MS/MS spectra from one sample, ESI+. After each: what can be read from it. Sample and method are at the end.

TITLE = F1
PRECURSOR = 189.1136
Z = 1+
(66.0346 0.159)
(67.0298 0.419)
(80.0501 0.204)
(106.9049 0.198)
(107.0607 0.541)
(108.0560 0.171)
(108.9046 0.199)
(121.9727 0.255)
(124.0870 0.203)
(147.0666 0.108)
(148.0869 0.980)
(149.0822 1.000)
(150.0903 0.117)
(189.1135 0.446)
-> Best ion formula, uncertain: C10H13N4+. Estimated probability 0.69. Retention 7.8 min.
Assigned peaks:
  m/z 189.1135 precursor
  m/z 150.0903 C7H10N4+•
  m/z 149.0822 C7H9N4+ loss of C3H4
  m/z 148.0869 C8H10N3+ loss of C2H3N
  m/z 147.0666 C7H7N4+ loss of C3H6
  m/z 124.0870 C6H10N3+ loss of C4H3N
  m/z 108.0560 C5H6N3+ loss of C5H7N
  m/z 107.0607 C6H7N2+ loss of C4H6N2
  m/z 80.0501 C5H6N+
  m/z 67.0298 C3H3N2+
  m/z 66.0346 C4H4N+

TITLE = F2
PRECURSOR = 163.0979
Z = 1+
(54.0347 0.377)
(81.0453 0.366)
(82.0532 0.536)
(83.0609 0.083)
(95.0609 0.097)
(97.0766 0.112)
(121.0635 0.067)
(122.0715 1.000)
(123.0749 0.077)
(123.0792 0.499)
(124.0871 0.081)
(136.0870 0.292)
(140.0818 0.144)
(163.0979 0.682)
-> Ion formula C8H11N4+; adduct and structure open. Estimated probability 1.00. Retention 8.1 min.
Assigned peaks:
  m/z 163.0979 precursor
  m/z 136.0870 C7H10N3+ loss of HCN
  m/z 124.0871 C6H10N3+ loss of C2HN
  m/z 123.0792 C6H9N3+•
  m/z 122.0715 C6H8N3+ loss of C2H3N
  m/z 97.0766 C5H9N2+ loss of C3H2N2
  m/z 95.0609 C5H7N2+ loss of C3H4N2
  m/z 83.0609 C4H7N2+ loss of C4H4N2
  m/z 81.0453 C4H5N2+ loss of C4H6N2
  m/z 54.0347 C3H4N+

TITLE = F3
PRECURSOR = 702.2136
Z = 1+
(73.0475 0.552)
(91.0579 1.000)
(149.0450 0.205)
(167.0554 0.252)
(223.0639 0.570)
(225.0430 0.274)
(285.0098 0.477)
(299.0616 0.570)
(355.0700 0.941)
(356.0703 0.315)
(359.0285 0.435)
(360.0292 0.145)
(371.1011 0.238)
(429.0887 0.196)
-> No confident match or formula. Retention 7.6 min.

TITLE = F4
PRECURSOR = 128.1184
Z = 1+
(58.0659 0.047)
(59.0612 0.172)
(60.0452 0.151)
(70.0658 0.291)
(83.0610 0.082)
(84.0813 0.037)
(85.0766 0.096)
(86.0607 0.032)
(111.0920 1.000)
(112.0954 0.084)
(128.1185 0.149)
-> Ion formula C6H14N3+; adduct and structure open. Estimated probability 1.00. Retention 8.1 min.
Assigned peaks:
  m/z 128.1185 precursor
  m/z 111.0920 C6H11N2+ loss of NH3
  m/z 85.0766 C4H9N2+ loss of C2H5N
  m/z 83.0610 C4H7N2+ loss of C2H7N
  m/z 70.0658 C4H8N+ loss of C2H6N2
  m/z 59.0612 C2H7N2+ loss of C4H7N
  m/z 58.0659 C3H8N+ loss of C3H6N2
Chance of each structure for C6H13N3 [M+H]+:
  2-(2-methyl-4,5-dihydroimidazol-1-yl)ethanamine, CC1=NCCN1CCN: 0.10
  other: 0.90

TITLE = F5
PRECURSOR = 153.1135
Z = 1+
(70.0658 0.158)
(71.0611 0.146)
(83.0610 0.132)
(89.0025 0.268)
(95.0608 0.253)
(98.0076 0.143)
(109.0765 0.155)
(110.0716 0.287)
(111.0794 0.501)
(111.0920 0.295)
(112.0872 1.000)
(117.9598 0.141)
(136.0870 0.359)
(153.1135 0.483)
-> Ion formula C7H13N4+; adduct and structure open. Estimated probability 1.00. Retention 8.0 min.
Assigned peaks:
  m/z 153.1135 precursor
  m/z 136.0870 C7H10N3+ loss of NH3
  m/z 112.0872 C5H10N3+ loss of C2H3N
  m/z 111.0920 C6H11N2+ loss of CH2N2
  m/z 110.0716 C5H8N3+ loss of C2H5N
  m/z 109.0765 C6H9N2+ loss of CH4N2
  m/z 95.0608 C5H7N2+ loss of C2H6N2
  m/z 83.0610 C4H7N2+ loss of C3H6N2
  m/z 71.0611 C3H7N2+ loss of C4H6N2
  m/z 70.0658 C4H8N+ loss of C3H5N3

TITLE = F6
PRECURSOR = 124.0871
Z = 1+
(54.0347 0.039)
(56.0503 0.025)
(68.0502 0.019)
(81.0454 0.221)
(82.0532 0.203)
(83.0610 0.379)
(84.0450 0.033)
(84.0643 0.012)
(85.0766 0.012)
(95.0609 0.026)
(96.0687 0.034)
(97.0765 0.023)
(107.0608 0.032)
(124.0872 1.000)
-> Ion formula C6H10N3+; adduct and structure open. Estimated probability 1.00. Retention 7.9 min.
Assigned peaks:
  m/z 124.0872 precursor
  m/z 107.0608 C6H7N2+ loss of NH3
  m/z 97.0765 C5H9N2+ loss of HCN
  m/z 95.0609 C5H7N2+ loss of CH3N
  m/z 83.0610 C4H7N2+ loss of C2H3N
  m/z 81.0454 C4H5N2+ loss of C2H5N
  m/z 68.0502 C4H6N+ loss of C2H4N2
  m/z 56.0503 C3H6N+ loss of C3H4N2
  m/z 54.0347 C3H4N+ loss of C3H6N2

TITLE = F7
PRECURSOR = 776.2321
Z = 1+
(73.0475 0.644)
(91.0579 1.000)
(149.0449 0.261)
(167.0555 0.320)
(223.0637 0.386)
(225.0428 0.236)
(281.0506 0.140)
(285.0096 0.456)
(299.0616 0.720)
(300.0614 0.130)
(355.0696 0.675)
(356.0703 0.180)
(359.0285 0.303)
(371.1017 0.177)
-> Unassigned. Retention 7.9 min.

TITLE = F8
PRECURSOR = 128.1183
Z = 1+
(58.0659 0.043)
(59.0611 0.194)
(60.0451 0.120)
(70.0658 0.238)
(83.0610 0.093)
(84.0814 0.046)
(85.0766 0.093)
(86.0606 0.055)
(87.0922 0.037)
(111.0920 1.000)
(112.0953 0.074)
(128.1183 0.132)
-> Ion formula C6H14N3+; adduct and structure open. Estimated probability 1.00. Retention 8.0 min.
Assigned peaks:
  m/z 128.1183 precursor
  m/z 111.0920 C6H11N2+ loss of NH3
  m/z 85.0766 C4H9N2+ loss of C2H5N
  m/z 84.0814 C5H10N+ loss of CH4N2
  m/z 83.0610 C4H7N2+ loss of C2H7N
  m/z 70.0658 C4H8N+ loss of C2H6N2
  m/z 59.0611 C2H7N2+ loss of C4H7N
  m/z 58.0659 C3H8N+ loss of C3H6N2
Chance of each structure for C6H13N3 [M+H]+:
  2-(2-methyl-4,5-dihydroimidazol-1-yl)ethanamine, CC1=NCCN1CCN: 0.10
  other: 0.90

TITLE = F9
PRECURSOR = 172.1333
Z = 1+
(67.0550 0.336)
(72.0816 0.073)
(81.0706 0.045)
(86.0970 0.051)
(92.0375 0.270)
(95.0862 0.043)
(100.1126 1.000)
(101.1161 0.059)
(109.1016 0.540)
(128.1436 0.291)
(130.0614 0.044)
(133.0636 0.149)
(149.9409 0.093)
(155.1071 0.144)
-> Ion formula C9H18NO2+; adduct and structure open. Estimated probability 1.00. Retention 7.4 min.
Assigned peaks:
  m/z 155.1071 C9H15O2+ loss of NH3
  m/z 109.1016 C8H13+ loss of CH5NO2
  m/z 95.0862 C7H11+ loss of C2H7NO2
  m/z 81.0706 C6H9+ loss of C3H9NO2
  m/z 67.0550 C5H7+

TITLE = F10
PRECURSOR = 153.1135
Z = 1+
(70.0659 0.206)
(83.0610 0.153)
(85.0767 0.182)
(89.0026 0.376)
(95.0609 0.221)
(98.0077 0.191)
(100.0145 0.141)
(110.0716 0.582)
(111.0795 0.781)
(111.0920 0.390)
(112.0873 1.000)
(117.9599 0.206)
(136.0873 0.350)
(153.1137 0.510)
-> Ion formula C7H13N4+; adduct and structure open. Estimated probability 1.00. Retention 7.5 min.
Assigned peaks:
  m/z 153.1137 precursor
  m/z 136.0873 C7H10N3+ loss of NH3
  m/z 112.0873 C5H10N3+ loss of C2H3N
  m/z 111.0920 C6H11N2+ loss of CH2N2
  m/z 110.0716 C5H8N3+ loss of C2H5N
  m/z 95.0609 C5H7N2+ loss of C2H6N2
  m/z 85.0767 C4H9N2+ loss of C3H4N2
  m/z 83.0610 C4H7N2+ loss of C3H6N2
  m/z 70.0659 C4H8N+ loss of C3H5N3

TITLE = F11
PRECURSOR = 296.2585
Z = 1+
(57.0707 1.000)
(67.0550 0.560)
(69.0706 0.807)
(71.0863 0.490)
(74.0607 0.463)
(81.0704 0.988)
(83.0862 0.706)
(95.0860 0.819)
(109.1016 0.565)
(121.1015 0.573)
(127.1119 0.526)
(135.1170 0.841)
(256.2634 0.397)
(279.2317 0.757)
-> Ion formula C18H34NO2+; adduct and structure open. Estimated probability 1.00. Retention 7.4 min.
Assigned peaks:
  m/z 135.1170 C10H15+
  m/z 127.1119 C8H15O+
  m/z 109.1016 C8H13+
  m/z 95.0860 C7H11+
  m/z 83.0862 C6H11+
  m/z 81.0704 C6H9+
  m/z 74.0607 C3H8NO+
  m/z 71.0863 C5H11+
  m/z 69.0706 C5H9+
  m/z 67.0550 C5H7+
  m/z 57.0707 C4H9+

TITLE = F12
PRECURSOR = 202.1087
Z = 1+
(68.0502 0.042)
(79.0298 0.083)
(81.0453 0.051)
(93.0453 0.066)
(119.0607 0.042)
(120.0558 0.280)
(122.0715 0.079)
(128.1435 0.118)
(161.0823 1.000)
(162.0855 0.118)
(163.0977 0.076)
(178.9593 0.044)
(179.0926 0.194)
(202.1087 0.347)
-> Ion formula C10H12N5+; adduct and structure open. Estimated probability 0.99. Retention 7.9 min.
Assigned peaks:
  m/z 202.1087 precursor
  m/z 163.0977 C8H11N4+ loss of C2HN
  m/z 161.0823 C8H9N4+ loss of C2H3N
  m/z 122.0715 C6H8N3+ loss of C4H4N2
  m/z 120.0558 C6H6N3+ loss of C4H6N2
  m/z 119.0607 C7H7N2+ loss of C3H5N3
  m/z 93.0453 C5H5N2+
  m/z 81.0453 C4H5N2+
  m/z 79.0298 C4H3N2+
  m/z 68.0502 C4H6N+

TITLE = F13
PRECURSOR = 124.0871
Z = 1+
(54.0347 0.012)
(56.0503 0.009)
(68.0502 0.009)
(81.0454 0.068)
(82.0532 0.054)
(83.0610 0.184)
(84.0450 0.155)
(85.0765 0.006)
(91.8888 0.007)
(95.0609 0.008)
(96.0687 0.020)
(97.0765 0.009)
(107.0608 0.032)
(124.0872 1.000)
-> Ion formula C6H10N3+; adduct and structure open. Estimated probability 1.00. Retention 7.5 min.
Assigned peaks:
  m/z 124.0872 precursor
  m/z 107.0608 C6H7N2+ loss of NH3
  m/z 97.0765 C5H9N2+ loss of HCN
  m/z 95.0609 C5H7N2+ loss of CH3N
  m/z 83.0610 C4H7N2+ loss of C2H3N
  m/z 81.0454 C4H5N2+ loss of C2H5N
  m/z 68.0502 C4H6N+ loss of C2H4N2
  m/z 56.0503 C3H6N+ loss of C3H4N2
  m/z 54.0347 C3H4N+ loss of C3H6N2

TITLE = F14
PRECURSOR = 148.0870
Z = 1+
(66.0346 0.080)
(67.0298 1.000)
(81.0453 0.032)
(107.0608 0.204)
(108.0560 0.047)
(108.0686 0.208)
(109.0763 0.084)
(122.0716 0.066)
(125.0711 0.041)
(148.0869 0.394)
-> Best ion formula, uncertain: C8H10N3+. Estimated probability 0.70. Retention 7.7 min.
Assigned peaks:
  m/z 148.0869 precursor
  m/z 122.0716 C6H8N3+ loss of C2H2
  m/z 109.0763 C6H9N2+ loss of C2HN
  m/z 108.0686 C6H8N2+•
  m/z 108.0560 C5H6N3+ loss of C3H4
  m/z 107.0608 C6H7N2+ loss of C2H3N
  m/z 67.0298 C3H3N2+ loss of C5H7N
  m/z 66.0346 C4H4N+ loss of C4H6N2

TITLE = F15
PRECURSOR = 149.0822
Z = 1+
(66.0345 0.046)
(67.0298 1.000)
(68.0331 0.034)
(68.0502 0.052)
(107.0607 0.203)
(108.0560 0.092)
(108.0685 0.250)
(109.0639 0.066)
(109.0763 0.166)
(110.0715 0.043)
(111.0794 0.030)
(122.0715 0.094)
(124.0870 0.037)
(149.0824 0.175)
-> Ion formula C7H9N4+; adduct and structure open. Estimated probability 1.00. Retention 7.7 min.
Assigned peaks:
  m/z 149.0824 precursor
  m/z 122.0715 C6H8N3+ loss of HCN
  m/z 110.0715 C5H8N3+ loss of C2HN
  m/z 109.0763 C6H9N2+ loss of CN2
  m/z 108.0685 C6H8N2+•
  m/z 108.0560 C5H6N3+ loss of C2H3N
  m/z 107.0607 C6H7N2+ loss of CH2N2
  m/z 68.0502 C4H6N+ loss of C3H3N3
  m/z 67.0298 C3H3N2+ loss of C4H6N2
  m/z 66.0345 C4H4N+ loss of C3H5N3

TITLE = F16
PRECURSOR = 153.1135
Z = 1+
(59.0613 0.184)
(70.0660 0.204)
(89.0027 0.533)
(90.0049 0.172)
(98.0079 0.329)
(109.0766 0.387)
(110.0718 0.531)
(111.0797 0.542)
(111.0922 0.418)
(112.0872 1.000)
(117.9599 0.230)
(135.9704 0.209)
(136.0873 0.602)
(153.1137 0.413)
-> Ion formula C7H13N4+; adduct and structure open. Estimated probability 1.00. Retention 8.2 min.
Assigned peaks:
  m/z 153.1137 precursor
  m/z 136.0873 C7H10N3+ loss of NH3
  m/z 112.0872 C5H10N3+ loss of C2H3N
  m/z 111.0922 C6H11N2+ loss of CH2N2
  m/z 110.0718 C5H8N3+ loss of C2H5N
  m/z 109.0766 C6H9N2+ loss of CH4N2
  m/z 70.0660 C4H8N+ loss of C3H5N3
  m/z 59.0613 C2H7N2+ loss of C5H6N2

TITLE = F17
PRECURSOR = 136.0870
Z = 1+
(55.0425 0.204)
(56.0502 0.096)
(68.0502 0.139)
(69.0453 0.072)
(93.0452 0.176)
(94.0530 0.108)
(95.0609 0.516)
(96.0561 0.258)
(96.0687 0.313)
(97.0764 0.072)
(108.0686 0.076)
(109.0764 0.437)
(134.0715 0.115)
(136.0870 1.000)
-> Ion formula C7H10N3+; adduct and structure open. Estimated probability 0.94. Retention 7.7 min.
Assigned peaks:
  m/z 136.0870 precursor
  m/z 109.0764 C6H9N2+ loss of HCN
  m/z 108.0686 C6H8N2+•
  m/z 97.0764 C5H9N2+ loss of C2HN
  m/z 96.0561 C4H6N3+ loss of C3H4
  m/z 95.0609 C5H7N2+ loss of C2H3N
  m/z 94.0530 C5H6N2+•
  m/z 93.0452 C5H5N2+ loss of C2H5N
  m/z 69.0453 C3H5N2+ loss of C4H5N
  m/z 68.0502 C4H6N+ loss of C3H4N2
  m/z 56.0502 C3H6N+ loss of C4H4N2

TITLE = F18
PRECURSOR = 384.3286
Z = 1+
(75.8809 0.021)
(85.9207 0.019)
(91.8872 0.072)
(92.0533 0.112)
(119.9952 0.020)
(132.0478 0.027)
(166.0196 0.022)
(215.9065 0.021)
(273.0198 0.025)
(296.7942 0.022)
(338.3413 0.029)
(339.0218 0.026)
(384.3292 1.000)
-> No annotation. Retention 7.3 min.

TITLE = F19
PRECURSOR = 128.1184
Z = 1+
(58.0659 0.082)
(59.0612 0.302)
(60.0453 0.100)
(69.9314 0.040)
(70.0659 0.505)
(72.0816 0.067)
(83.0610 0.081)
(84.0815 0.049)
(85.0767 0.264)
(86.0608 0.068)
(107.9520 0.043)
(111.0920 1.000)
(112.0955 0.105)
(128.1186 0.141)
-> Ion formula C6H14N3+; adduct and structure open. Estimated probability 1.00. Retention 7.6 min.
Assigned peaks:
  m/z 128.1186 precursor
  m/z 111.0920 C6H11N2+ loss of NH3
  m/z 85.0767 C4H9N2+ loss of C2H5N
  m/z 84.0815 C5H10N+ loss of CH4N2
  m/z 83.0610 C4H7N2+ loss of C2H7N
  m/z 72.0816 C4H10N+ loss of C2H4N2
  m/z 70.0659 C4H8N+ loss of C2H6N2
  m/z 59.0612 C2H7N2+ loss of C4H7N
  m/z 58.0659 C3H8N+ loss of C3H6N2
Chance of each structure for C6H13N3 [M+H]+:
  2-(2-methyl-4,5-dihydroimidazol-1-yl)ethanamine, CC1=NCCN1CCN: 0.10
  other: 0.90

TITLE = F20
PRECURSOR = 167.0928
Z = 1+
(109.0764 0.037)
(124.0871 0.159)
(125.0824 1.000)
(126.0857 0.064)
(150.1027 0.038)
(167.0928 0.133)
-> Ion formula C7H11N4O+; adduct and structure open. Likely class: Organonitrogen compounds. Estimated probability 0.98. Retention 7.8 min.
Assigned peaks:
  m/z 167.0928 precursor
  m/z 125.0824 C5H9N4+ loss of C2H2O
  m/z 124.0871 C6H10N3+ loss of HNCO

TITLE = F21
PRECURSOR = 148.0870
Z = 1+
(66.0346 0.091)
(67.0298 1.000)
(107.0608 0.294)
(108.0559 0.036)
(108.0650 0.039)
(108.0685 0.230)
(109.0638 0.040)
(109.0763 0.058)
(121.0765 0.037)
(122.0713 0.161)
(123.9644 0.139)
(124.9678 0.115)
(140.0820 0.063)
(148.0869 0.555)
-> Best ion formula, uncertain: C8H10N3+. Estimated probability 0.88. Retention 7.5 min.
Assigned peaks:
  m/z 148.0869 precursor
  m/z 122.0713 C6H8N3+ loss of C2H2
  m/z 109.0763 C6H9N2+ loss of C2HN
  m/z 108.0685 C6H8N2+•
  m/z 107.0608 C6H7N2+ loss of C2H3N
  m/z 67.0298 C3H3N2+ loss of C5H7N
  m/z 66.0346 C4H4N+ loss of C4H6N2
Chance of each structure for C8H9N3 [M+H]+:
  5,7-dimethylimidazo[1,2-a]pyrimidine, Cc1cc(C)n2ccnc2n1: 0.11
  other: 0.89

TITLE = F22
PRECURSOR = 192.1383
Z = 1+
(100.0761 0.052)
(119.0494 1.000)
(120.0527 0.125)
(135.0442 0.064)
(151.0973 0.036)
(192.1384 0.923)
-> Ion formula C12H18NO+; adduct and structure open. Likely class: Benzene and substituted derivatives. Estimated probability 1.00. Retention 7.3 min.
Assigned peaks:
  m/z 192.1384 precursor
  m/z 119.0494 C8H7O+ loss of C4H11N
  m/z 100.0761 C5H10NO+ loss of C7H8

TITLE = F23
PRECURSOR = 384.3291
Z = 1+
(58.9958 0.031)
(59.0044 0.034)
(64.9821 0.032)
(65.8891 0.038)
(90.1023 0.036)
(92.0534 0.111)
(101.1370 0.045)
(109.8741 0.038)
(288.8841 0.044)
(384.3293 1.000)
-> Unassigned. Retention 7.5 min.

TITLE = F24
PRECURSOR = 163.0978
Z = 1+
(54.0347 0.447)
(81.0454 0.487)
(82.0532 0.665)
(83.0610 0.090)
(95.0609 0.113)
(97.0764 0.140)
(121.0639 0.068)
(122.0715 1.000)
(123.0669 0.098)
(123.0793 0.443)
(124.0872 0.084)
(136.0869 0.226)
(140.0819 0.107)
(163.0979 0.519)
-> Ion formula C8H11N4+; adduct and structure open. Estimated probability 1.00. Retention 7.6 min.
Assigned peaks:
  m/z 163.0979 precursor
  m/z 136.0869 C7H10N3+ loss of HCN
  m/z 124.0872 C6H10N3+ loss of C2HN
  m/z 123.0793 C6H9N3+•
  m/z 123.0669 C5H7N4+ loss of C3H4
  m/z 122.0715 C6H8N3+ loss of C2H3N
  m/z 97.0764 C5H9N2+ loss of C3H2N2
  m/z 95.0609 C5H7N2+ loss of C3H4N2
  m/z 83.0610 C4H7N2+ loss of C4H4N2
  m/z 81.0454 C4H5N2+ loss of C4H6N2
  m/z 54.0347 C3H4N+

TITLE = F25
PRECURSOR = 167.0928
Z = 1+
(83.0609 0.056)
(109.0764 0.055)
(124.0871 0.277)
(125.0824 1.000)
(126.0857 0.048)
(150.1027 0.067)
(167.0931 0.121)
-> C7H11N4O+; most likely C7H10N4O as [M+H]+. No structure assigned. Likely class: Organonitrogen compounds. Estimated probability 0.94. Retention 7.7 min.
Assigned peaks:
  m/z 167.0931 precursor
  m/z 125.0824 C5H9N4+ loss of C2H2O
  m/z 124.0871 C6H10N3+ loss of HNCO
  m/z 109.0764 C6H9N2+ loss of CH2N2O
  m/z 83.0609 C4H7N2+ loss of C3H4N2O
Chance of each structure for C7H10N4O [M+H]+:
  CC(=O)Nc1nc(C)nc(C)n1 (in silico): 0.06
  CC(=O)Nc1nnc(C)c(C)n1 (in silico): 0.05
  N-[6-(methylamino)pyrimidin-4-yl]acetamide, CNc1cc(NC(C)=O)ncn1: 0.04
  other: 0.85

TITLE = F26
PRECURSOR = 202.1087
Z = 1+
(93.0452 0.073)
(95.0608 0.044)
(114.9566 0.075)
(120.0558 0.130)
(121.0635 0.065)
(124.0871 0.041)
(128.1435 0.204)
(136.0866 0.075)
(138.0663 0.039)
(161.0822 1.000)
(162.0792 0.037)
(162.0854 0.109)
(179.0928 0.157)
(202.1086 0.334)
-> Ion formula C10H12N5+; adduct and structure open. Estimated probability 0.98. Retention 7.7 min.
Assigned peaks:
  m/z 202.1086 precursor
  m/z 161.0822 C8H9N4+ loss of C2H3N
  m/z 136.0866 C7H10N3+ loss of C3H2N2
  m/z 124.0871 C6H10N3+ loss of C4H2N2
  m/z 120.0558 C6H6N3+ loss of C4H6N2
  m/z 95.0608 C5H7N2+
  m/z 93.0452 C5H5N2+

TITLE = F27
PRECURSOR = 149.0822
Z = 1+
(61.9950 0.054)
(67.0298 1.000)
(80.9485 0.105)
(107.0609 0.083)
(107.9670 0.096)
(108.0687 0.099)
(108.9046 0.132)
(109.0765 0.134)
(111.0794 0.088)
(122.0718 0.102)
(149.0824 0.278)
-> C7H9N4+; most likely C7H8N4 as [M+H]+. No structure assigned. Estimated probability 0.93. Retention 7.4 min.
Assigned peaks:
  m/z 149.0824 precursor
  m/z 122.0718 C6H8N3+ loss of HCN
  m/z 109.0765 C6H9N2+ loss of CN2
  m/z 107.0609 C6H7N2+ loss of CH2N2
  m/z 67.0298 C3H3N2+ loss of C4H6N2
Chance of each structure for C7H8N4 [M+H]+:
  (2,6-dimethylpyrimidin-4-yl)cyanamide, Cc1cc(NC#N)nc(C)n1: 0.39
  (4,6-Dimethylpyrimidin-2-yl)cyanamide, Cc1cc(C)nc(NC#N)n1: 0.28
  5,7-dimethyl-[1,2,4]triazolo[1,5-a]pyrimidine, Cc1cc(C)n2ncnc2n1: 0.06
  other: 0.27

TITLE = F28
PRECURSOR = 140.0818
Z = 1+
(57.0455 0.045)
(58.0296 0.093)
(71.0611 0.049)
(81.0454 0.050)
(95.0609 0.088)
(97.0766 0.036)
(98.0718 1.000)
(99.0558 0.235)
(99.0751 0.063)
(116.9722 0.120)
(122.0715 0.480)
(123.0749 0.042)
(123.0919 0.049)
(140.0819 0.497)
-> C6H10N3O+; most likely C6H9N3O as [M+H]+. No structure assigned. Estimated probability 0.85. Retention 8.0 min.
Assigned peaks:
  m/z 140.0819 precursor
  m/z 122.0715 C6H8N3+ loss of H2O
  m/z 99.0558 C4H7N2O+ loss of C2H3N
  m/z 98.0718 C4H8N3+ loss of C2H2O
  m/z 95.0609 C5H7N2+ loss of CH3NO
  m/z 81.0454 C4H5N2+ loss of C2H5NO
  m/z 71.0611 C3H7N2+ loss of C3H3NO
  m/z 58.0296 C2H4NO+ loss of C4H6N2
  m/z 57.0455 C2H5N2+ loss of C4H5NO

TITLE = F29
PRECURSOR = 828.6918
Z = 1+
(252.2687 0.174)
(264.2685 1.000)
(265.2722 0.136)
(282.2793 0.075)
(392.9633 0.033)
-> Lipid HexCer 42:1;O3 (C48H93NO9, [M+H]+); chains and positions are not fixed. Estimated probability 0.95. Retention 7.6 min.
Assigned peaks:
  m/z 282.2793 C18H36NO+
  m/z 264.2685 C18H34N+
  m/z 252.2687 C17H34N+

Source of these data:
MS platform: Q Exactive
Study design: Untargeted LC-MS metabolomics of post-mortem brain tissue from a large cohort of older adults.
Run type: blank
Title: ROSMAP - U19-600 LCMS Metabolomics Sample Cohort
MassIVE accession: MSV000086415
